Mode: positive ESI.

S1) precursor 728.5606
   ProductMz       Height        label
     51.9910         0.04
     59.0494         0.05     C3H7O+
     67.0546         0.04      C5H7+
     81.0702         0.04
     83.0859         0.08     C6H11+
     95.0856         0.09     C7H11+
     96.9878         0.04
     97.1015         0.05     C7H13+
    121.1013         0.07     C9H13+
    194.9792         0.05
    307.2983         0.05
    337.2740         1.00  C21H37O3+
    339.2903         0.39  C21H39O3+
    365.3057         0.19  C23H41O3+
    378.4376         0.04
    392.2928         0.30 C20H43NO4P+
    433.6559         0.05
    442.4302         0.04
    480.2076         0.05
    497.1941         0.04
    582.6984         0.05
    685.7361         0.04
Call: The ion is C41H79NO7P+. Class: Glycerophospholipids.

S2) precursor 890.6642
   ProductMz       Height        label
     92.1008         0.06
     96.1269         0.05
     98.8614         0.06
    165.0679         0.05  C6H14O3P+
    184.0738         1.00 C5H15NO4P+
    495.8231         0.07
    792.5327         0.23
Call: [M+H]+ of PC 44:6, C52H92NO8P (rule-based lipid annotation).

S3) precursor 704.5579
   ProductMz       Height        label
     92.9493         0.09
    183.1614         0.10
    184.0733         0.77 C5H15NO4P+
    313.2745         0.41  C19H37O3+
    341.3049         1.00  C21H41O3+
    364.2639         0.12  C25H34NO+
Call: Level 3: PC O-31:1 | C39H78NO7P | [M+H]+.

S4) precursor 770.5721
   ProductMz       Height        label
     57.0704         0.04
     69.0702         0.02
     71.0858         0.02
     81.0699         0.06      C6H9+
     85.1015         0.03
     88.1123         0.02
     93.0701         0.03
     95.0857         0.08     C7H11+
     97.0653         0.02
    107.0858         0.03
    109.1015         0.02
    121.1012         0.02
    129.0677         0.02
    173.1332         0.02
    184.0734         0.39 C5H15NO4P+
    205.1958         0.06    C15H25+
    267.2698         0.02
    271.2439         0.02
    332.2934         0.02
    341.3057         0.62  C21H41O3+
    629.5517         1.00  C41H73O4+
    722.8721         0.02
Call: The ion is C43H81NO8P+. Class: Glycerophospholipids.

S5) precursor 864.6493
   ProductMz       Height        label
     60.0814         0.03
     97.9119         0.03
    184.0734         1.00 C5H15NO4P+
    238.2362         0.03
    287.0169         0.04
    403.4886         0.04
    412.5027         0.04
    522.4752         0.04
    563.6720         0.04
    647.2497         0.04
Call: [M+H]+ of PC 42:5, C50H90NO8P (rule-based lipid annotation).

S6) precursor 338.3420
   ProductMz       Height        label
     57.0703         0.15      C4H9+
     69.0700         0.18      C5H9+
     71.0858         0.15     C5H11+
     81.0700         0.18      C6H9+
     83.0856         0.29     C6H11+
     85.1015         0.09     C6H13+
     95.0859         0.18     C7H11+
     97.1013         0.34     C7H13+
    109.1013         0.12     C8H13+
    111.0805         0.10    C7H11O+
    111.1169         0.20     C8H15+
    121.1014         0.13     C9H13+
    123.1170         0.12     C9H15+
    125.1325         0.05     C9H17+
    128.1073         0.12   C7H14NO+
    135.1169         0.14    C10H15+
    142.1232         0.05   C8H16NO+
    149.1326         0.09    C11H17+
    163.1484         0.06    C12H19+
    303.3039         0.36 C22H39+ loss of H2O + NH3
    321.3159         0.38 C22H41O+ loss of NH3
    338.3418         1.00 C22H44NO+ precursor
Call: [M+H]+ of FA 22:1 amide, C22H43NO; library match, given at the level the spectrum supports. The chain is known only by its carbons and double bonds. Class: fatty acid amide.

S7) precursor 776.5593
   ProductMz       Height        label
     86.0962         0.01
    120.9665         0.04
    164.0086         0.07 C2H8NNaO4P+
    184.0736         1.00
    185.0763         0.03
    635.5359         0.02
    733.5148         0.09 C41H75NaO7P+ loss of C2H5N
    776.5500         0.04 C43H80NNaO7P+ precursor
Call: The ion is C43H80NNaO7P+. Class: Glycerophospholipids. This ion alone may not settle the call.

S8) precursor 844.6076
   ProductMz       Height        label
     95.0855         0.05     C7H11+
    184.0736         0.27
    185.0780         0.04
    340.0986         0.03
    477.7750         0.03
    659.5981         1.00  C43H79O4+
Call: [M+H]+ of PS 40:2, C46H86NO10P (rule-based lipid annotation).

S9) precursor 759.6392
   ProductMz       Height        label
    184.0736         1.00 C5H15NO4P+
    331.2373         0.01
    543.7620         0.01
Call: Likely formula C43H87N2O6P ([M+H]+, ion C43H88N2O6P+). Class: Sphingolipids.

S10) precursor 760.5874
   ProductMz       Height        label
     86.0965         0.02
    184.0736         1.00 C5H15NO4P+
Call: Likely formula C42H82NO8P ([M+H]+, ion C42H83NO8P+). Class: Glycerophospholipids.

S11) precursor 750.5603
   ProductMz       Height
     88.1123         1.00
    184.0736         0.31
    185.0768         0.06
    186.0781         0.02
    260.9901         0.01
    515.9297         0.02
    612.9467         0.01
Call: Not annotated.

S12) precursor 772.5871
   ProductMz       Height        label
     57.0704         0.01
     67.0546         0.02
     69.0701         0.02
     81.0701         0.04
     83.0857         0.04
     95.0857         0.05     C7H11+
     97.1014         0.04
    109.1014         0.04
    111.1170         0.02
    121.1013         0.02
    123.1170         0.02
    135.1170         0.03
    137.1329         0.01
    149.1322         0.02
    184.0736         0.35 C5H15NO4P+
    265.2530         0.04   C18H33O+
    275.2740         0.01
    293.2845         0.04   C20H37O+
    308.2957         0.02
    339.2888         0.02
    631.5671         1.00  C41H75O4+
    632.5703         0.04
Call: The ion is C43H83NO8P+. Class: Glycerophospholipids.

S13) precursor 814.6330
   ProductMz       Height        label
     86.0965         0.02
    184.0736         1.00 C5H15NO4P+
    814.6336         0.03 C46H89NO8P+ precursor
Call: [M+H]+ of PC 38:2, C46H88NO8P.

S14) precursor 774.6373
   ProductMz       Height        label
     59.0606         0.01
     86.0964         0.02
     95.0857         0.01
    184.0736         1.00 C5H15NO4P+
    185.0773         0.02
    265.2528         0.01
    631.5648         0.01
    632.5731         0.04
    633.5732         0.24
    774.6353         0.03 C44H89NO7P+ precursor
Call: ether phosphatidylcholine; PC O-36:1; C44H88NO7P; [M+H]+.

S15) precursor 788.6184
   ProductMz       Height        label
     86.0966         0.02
    184.0736         1.00 C5H15NO4P+
    788.6162         0.03 C44H87NO8P+ precursor
Call: Likely formula C44H86NO8P ([M+H]+, ion C44H87NO8P+). Class: Glycerophospholipids.

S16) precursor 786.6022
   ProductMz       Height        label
     86.0964         0.02
    184.0736         1.00 C5H15NO4P+
    185.0771         0.04
Call: The ion is C44H85NO8P+. Class: Glycerophospholipids.

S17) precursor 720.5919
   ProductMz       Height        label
     59.0608         0.06
     83.1064         0.03
    102.1275         0.03
    145.0060         0.03
    184.0738         1.00 C5H15NO4P+
    198.0588         0.03
    351.4261         0.03
    538.6237         0.03
    573.3600         0.04
    675.3506         0.04
    697.7167         0.04
Call: ether phosphatidylcholine; PC O-32:0; C40H82NO7P; [M+H]+. Only the total of carbons and double bonds is known.

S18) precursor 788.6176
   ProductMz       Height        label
     86.0965         0.02
    184.0736         1.00 C5H15NO4P+
    185.0769         0.03
    788.6181         0.03 C44H87NO8P+ precursor
Call: Likely formula C44H86NO8P ([M+H]+, ion C44H87NO8P+). Class: Glycerophospholipids.

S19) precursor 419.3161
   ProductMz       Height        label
     57.0704         0.38      C4H9+
     71.0858         0.84     C5H11+
     85.1013         0.54     C6H13+
     98.8811         0.03
    111.1064         0.04
    127.1482         0.06     C9H19+
    147.0631         0.04
    149.0236         1.00    C8H5O3+
Call: Formula only (level 4): ion C26H43O4+; adduct uncertain.

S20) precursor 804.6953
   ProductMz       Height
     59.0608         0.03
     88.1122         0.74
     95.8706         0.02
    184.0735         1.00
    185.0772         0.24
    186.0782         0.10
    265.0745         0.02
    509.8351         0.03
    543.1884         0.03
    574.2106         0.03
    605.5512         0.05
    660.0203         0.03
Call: Not annotated.

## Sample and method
Source: Homo sapiens
Acquired on: Thermo Q Exactive Orbitrap
Study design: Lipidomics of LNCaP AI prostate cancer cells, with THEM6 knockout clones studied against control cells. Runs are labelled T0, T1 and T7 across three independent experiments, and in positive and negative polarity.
Strain: LNCaP AI
Material: LNCaP AI cells
Extract: butanol-methanol (1:1)
Method: positive polarity, reversed-phase C18
Sample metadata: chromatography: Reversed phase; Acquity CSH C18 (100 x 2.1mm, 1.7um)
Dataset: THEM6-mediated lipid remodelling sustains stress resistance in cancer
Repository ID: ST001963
